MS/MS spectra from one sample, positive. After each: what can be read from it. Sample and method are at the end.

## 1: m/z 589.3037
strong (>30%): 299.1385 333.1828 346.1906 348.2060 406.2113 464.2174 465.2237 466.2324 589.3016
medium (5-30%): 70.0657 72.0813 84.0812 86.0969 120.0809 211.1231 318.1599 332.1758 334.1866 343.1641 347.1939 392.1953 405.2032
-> C33H41N4O6+; most likely C33H40N4O6 as [M+H]+. No structure assigned. Class: Tetrapyrroles and derivatives. Confidence 0.93. Observed at 2.6 min.
Peaks: 70.0657 C4H8N+; 72.0813 C4H10N+; 84.0812 C5H10N+; 86.0969 C5H12N+; 120.0809 C8H10N+; 211.1231 C14H15N2+; 299.1385 C17H19N2O3+; 318.1599 C20H20N3O+; 332.1758 C21H22N3O+; 333.1828 C18H25N2O4+; 346.1906 C22H24N3O+; 392.1953 C20H28N2O6+•; 405.2032 C21H29N2O6+ (C12H12N2 lost); 464.2174 C26H30N3O5+ (C7H11NO lost); 466.2324 C26H32N3O5+ (C7H9NO lost); 589.3016 precursor

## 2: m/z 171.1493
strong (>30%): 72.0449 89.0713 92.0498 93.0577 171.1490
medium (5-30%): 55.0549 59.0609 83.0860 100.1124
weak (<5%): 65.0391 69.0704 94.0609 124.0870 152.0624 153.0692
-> C9H19N2O+; most likely C9H18N2O as [M+H]+. No structure assigned. Confidence 0.90. Observed at 3.6 min.
Ranked candidates for C9H18N2O [M+H]+: 3-Cyclohexyl-1,1-dimethylurea, CN(C)C(=O)NC1CCCCC1, p=32%; something else, p=68%
Peaks: 55.0549 C4H7+ (C5H12N2O lost); 59.0609 C2H7N2+ (C7H12O lost); 65.0391 C5H5+ (C4H14N2O lost); 72.0449 C3H6NO+ (C6H13N lost); 83.0860 C6H11+ (C3H8N2O lost); 89.0713 C3H9N2O+ (C6H10 lost); 92.0498 C6H6N+ (C3H13NO lost); 93.0577 C6H7N+•; 100.1124 C6H14N+ (C3H5NO lost); 171.1490 precursor

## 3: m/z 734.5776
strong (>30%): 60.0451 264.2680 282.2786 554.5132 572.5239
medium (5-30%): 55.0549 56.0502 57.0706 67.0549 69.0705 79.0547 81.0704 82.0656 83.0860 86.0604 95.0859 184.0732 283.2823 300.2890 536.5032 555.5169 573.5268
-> C40H80NO10+; most likely C40H79NO10 as [M+H]+. No structure assigned. Confidence 0.96. Observed at 3.6 min.
Peaks: 55.0549 C4H7+; 56.0502 C3H6N+; 57.0706 C4H9+; 60.0451 C2H6NO+; 67.0549 C5H7+; 69.0705 C5H9+; 79.0547 C6H7+; 81.0704 C6H9+; 82.0656 C5H8N+; 83.0860 C6H11+; 86.0604 C4H8NO+; 95.0859 C7H11+; 184.0732 C9H12O4+•; 264.2680 C18H34N+; 282.2786 C18H36NO+; 300.2890 C18H38NO2+; 536.5032 C34H66NO3+ (C6H14O7 lost); 554.5132 C34H68NO4+ (C6H12O6 lost); 572.5239 C34H70NO5+ (C6H10O5 lost)

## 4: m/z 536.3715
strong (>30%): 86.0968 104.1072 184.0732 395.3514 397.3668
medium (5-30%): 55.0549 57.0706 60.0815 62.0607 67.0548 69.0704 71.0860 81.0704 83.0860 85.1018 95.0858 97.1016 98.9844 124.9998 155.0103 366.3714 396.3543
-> Composition C27H55NO7P+; not identified further. Confidence 1.00. Observed at 3.3 min.
Peaks: 55.0549 C4H7+; 57.0706 C4H9+; 60.0815 C3H10N+; 62.0607 C2H8NO+; 67.0548 C5H7+; 69.0704 C5H9+; 71.0860 C5H11+; 81.0704 C6H9+; 83.0860 C6H11+; 85.1018 C6H13+; 86.0968 C5H12N+; 95.0858 C7H11+; 97.1016 C7H13+; 98.9844 H4O4P+; 104.1072 C5H14NO+; 124.9998 C2H6O4P+; 155.0103 C3H8O5P+; 184.0732 C5H15NO4P+; 395.3514 C25H47O3+ (C2H8NO4P lost); 397.3668 C25H49O3+ (C2H6NO4P lost)

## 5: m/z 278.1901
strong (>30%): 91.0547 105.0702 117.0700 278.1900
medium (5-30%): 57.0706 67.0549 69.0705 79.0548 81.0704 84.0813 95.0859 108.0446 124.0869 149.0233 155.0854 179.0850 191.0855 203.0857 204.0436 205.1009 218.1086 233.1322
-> Composition C20H24N+; not identified further. Class: Dibenzocycloheptenes. Confidence 1.00. Observed at 3.4 min.
Peaks: 57.0706 C4H9+; 67.0549 C5H7+; 69.0705 C5H9+; 79.0548 C6H7+ (C14H17N lost); 81.0704 C6H9+ (C14H15N lost); 84.0813 C5H10N+ (C15H14 lost); 91.0547 C7H7+ (C13H17N lost); 95.0859 C7H11+ (C13H13N lost); 105.0702 C8H9+ (C12H15N lost); 117.0700 C9H9+ (C11H15N lost); 155.0854 C12H11+ (C8H13N lost); 179.0850 C14H11+ (C6H13N lost); 191.0855 C15H11+ (C5H13N lost); 205.1009 C16H13+ (C4H11N lost); 218.1086 C17H14+•; 233.1322 C18H17+ (C2H7N lost); 278.1900 precursor

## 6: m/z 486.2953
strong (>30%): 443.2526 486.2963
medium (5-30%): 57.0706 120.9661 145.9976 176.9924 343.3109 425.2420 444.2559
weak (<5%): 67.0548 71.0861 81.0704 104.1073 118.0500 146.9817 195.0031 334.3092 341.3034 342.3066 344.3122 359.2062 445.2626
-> Composition C23H46NNaO6P+; not identified further. Confidence 0.95. Observed at 3.0 min.
Peaks: 57.0706 C4H9+; 145.9976 C2H6NNaO3P+; 176.9924 C3H7NaO5P+; 425.2420 C21H39NaO5P+ (C2H7NO lost); 443.2526 C21H41NaO6P+ (C2H5N lost); 486.2963 precursor

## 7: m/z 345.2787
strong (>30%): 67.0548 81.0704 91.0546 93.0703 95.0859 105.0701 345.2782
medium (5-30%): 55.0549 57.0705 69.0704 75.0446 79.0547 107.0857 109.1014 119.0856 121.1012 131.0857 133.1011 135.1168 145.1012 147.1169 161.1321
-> Composition C23H37O2+; not identified further. Confidence 1.00. Observed at 3.6 min.
Peaks: 55.0549 C4H7+; 57.0705 C4H9+; 67.0548 C5H7+; 69.0704 C5H9+; 75.0446 C3H7O2+; 79.0547 C6H7+; 81.0704 C6H9+; 91.0546 C7H7+; 93.0703 C7H9+; 95.0859 C7H11+; 105.0701 C8H9+; 107.0857 C8H11+; 109.1014 C8H13+; 119.0856 C9H11+; 121.1012 C9H13+; 131.0857 C10H11+; 133.1011 C10H13+; 135.1168 C10H15+; 145.1012 C11H13+; 147.1169 C11H15+ (C12H22O2 lost); 161.1321 C12H17+ (C11H20O2 lost); 345.2782 precursor

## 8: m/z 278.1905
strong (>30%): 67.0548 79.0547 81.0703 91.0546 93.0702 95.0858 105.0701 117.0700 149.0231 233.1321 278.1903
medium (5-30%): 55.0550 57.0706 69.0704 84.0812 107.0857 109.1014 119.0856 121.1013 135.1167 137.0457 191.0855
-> Composition C20H24N+; not identified further. Class: Dibenzocycloheptenes. Confidence 1.00. Observed at 2.6 min.
Peaks: 55.0550 C4H7+; 57.0706 C4H9+; 67.0548 C5H7+; 69.0704 C5H9+; 79.0547 C6H7+ (C14H17N lost); 81.0703 C6H9+ (C14H15N lost); 84.0812 C5H10N+ (C15H14 lost); 91.0546 C7H7+ (C13H17N lost); 93.0702 C7H9+ (C13H15N lost); 95.0858 C7H11+ (C13H13N lost); 105.0701 C8H9+ (C12H15N lost); 107.0857 C8H11+ (C12H13N lost); 109.1014 C8H13+ (C12H11N lost); 117.0700 C9H9+ (C11H15N lost); 119.0856 C9H11+ (C11H13N lost); 121.1013 C9H13+ (C11H11N lost); 135.1167 C10H15+ (C10H9N lost); 191.0855 C15H11+ (C5H13N lost); 233.1321 C18H17+ (C2H7N lost); 278.1903 precursor

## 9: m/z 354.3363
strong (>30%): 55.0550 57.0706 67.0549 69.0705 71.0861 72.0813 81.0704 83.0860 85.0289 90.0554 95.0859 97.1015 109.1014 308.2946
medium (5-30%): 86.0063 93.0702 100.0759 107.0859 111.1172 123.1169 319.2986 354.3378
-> Best ion formula, uncertain: C22H44NO2+. Confidence 0.88. Observed at 3.3 min.
Peaks: 55.0550 C4H7+; 57.0706 C4H9+; 67.0549 C5H7+; 69.0705 C5H9+; 71.0861 C5H11+; 72.0813 C4H10N+; 81.0704 C6H9+; 83.0860 C6H11+; 85.0289 C4H5O2+; 90.0554 C3H8NO2+; 93.0702 C7H9+; 95.0859 C7H11+; 97.1015 C7H13+; 100.0759 C5H10NO+; 107.0859 C8H11+; 109.1014 C8H13+; 111.1172 C8H15+; 123.1169 C9H15+; 308.2946 C20H38NO+ (C2H6O lost); 319.2986 C22H39O+ (H2O + NH3 lost); 354.3378 precursor

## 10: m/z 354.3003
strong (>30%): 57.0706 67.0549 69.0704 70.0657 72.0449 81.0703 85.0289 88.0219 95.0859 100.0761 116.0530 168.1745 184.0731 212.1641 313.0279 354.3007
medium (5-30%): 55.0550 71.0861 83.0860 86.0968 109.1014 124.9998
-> Ion C21H40NO3+; neutral C21H39NO3, RDBE 3; structure open. Observed at 3.7 min.
Peaks: 55.0550 C4H7+; 57.0706 C4H9+; 67.0549 C5H7+; 69.0704 C5H9+; 70.0657 C4H8N+; 71.0861 C5H11+; 72.0449 C3H6NO+; 81.0703 C6H9+; 83.0860 C6H11+; 85.0289 C4H5O2+; 86.0968 C5H12N+; 95.0859 C7H11+; 100.0761 C5H10NO+; 109.1014 C8H13+; 168.1745 C11H22N+ (C10H18O3 lost); 212.1641 C12H22NO2+ (C9H18O lost); 354.3007 precursor

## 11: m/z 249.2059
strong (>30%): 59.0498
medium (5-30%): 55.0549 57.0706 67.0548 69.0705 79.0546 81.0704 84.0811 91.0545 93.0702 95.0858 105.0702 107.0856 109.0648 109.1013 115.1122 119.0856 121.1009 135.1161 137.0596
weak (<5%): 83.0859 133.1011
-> C13H29O4+; most likely C13H28O4 as [M+H]+. No structure assigned. Class: Organooxygen compounds. Confidence 0.94. Observed at 2.8 min.
Ranked candidates for C13H28O4 [M+H]+: 2-[2-(2-butoxypropoxy)propoxy]propan-1-ol, CCCCOC(C)COC(C)COC(C)CO, p=6%; 3-[3-(3-butoxypropoxy)propoxy]propan-1-ol, CCCCOCCCOCCCOCCCO, p=6%; something else, p=88%
Peaks: 55.0549 C4H7+ (C9H22O4 lost); 57.0706 C4H9+ (C9H20O4 lost); 59.0498 C3H7O+ (C10H22O3 lost); 67.0548 C5H7+ (C8H22O4 lost); 69.0705 C5H9+ (C8H20O4 lost); 79.0546 C6H7+ (C7H22O4 lost); 81.0704 C6H9+ (C7H20O4 lost); 91.0545 C7H7+ (C6H22O4 lost); 93.0702 C7H9+ (C6H20O4 lost); 95.0858 C7H11+ (C6H18O4 lost); 105.0702 C8H9+ (C5H20O4 lost); 107.0856 C8H11+ (C5H18O4 lost); 109.0648 C7H9O+ (C6H20O3 lost); 109.1013 C8H13+ (C5H16O4 lost); 115.1122 C7H15O+ (C6H14O3 lost); 119.0856 C9H11+ (C4H18O4 lost); 121.1009 C9H13+ (C4H16O4 lost)

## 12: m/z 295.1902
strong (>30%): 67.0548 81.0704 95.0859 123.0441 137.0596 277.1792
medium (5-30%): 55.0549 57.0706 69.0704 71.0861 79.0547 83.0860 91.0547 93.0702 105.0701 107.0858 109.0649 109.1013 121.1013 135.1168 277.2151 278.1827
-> Composition C17H27O4+; not identified further. Confidence 0.99. Observed at 2.7 min.
Peaks: 55.0549 C4H7+; 57.0706 C4H9+; 67.0548 C5H7+; 69.0704 C5H9+; 71.0861 C5H11+; 79.0547 C6H7+; 81.0704 C6H9+; 83.0860 C6H11+; 91.0547 C7H7+; 93.0702 C7H9+; 95.0859 C7H11+; 105.0701 C8H9+ (C9H18O4 lost); 107.0858 C8H11+ (C9H16O4 lost); 109.0649 C7H9O+ (C10H18O3 lost); 109.1013 C8H13+ (C9H14O4 lost); 121.1013 C9H13+ (C8H14O4 lost); 123.0441 C7H7O2+ (C10H20O2 lost); 135.1168 C10H15+ (C7H12O4 lost); 137.0596 C8H9O2+ (C9H18O2 lost); 277.1792 C17H25O3+ (H2O lost)

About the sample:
MS platform: Q Exactive Plus
Study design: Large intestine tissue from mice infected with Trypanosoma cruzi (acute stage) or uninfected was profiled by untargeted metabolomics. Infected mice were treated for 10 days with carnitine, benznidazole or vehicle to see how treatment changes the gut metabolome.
Sample: method: C8 reverse phase, positive mode ddMS2, Q Exactive Plus; run type: pooled QC
Study: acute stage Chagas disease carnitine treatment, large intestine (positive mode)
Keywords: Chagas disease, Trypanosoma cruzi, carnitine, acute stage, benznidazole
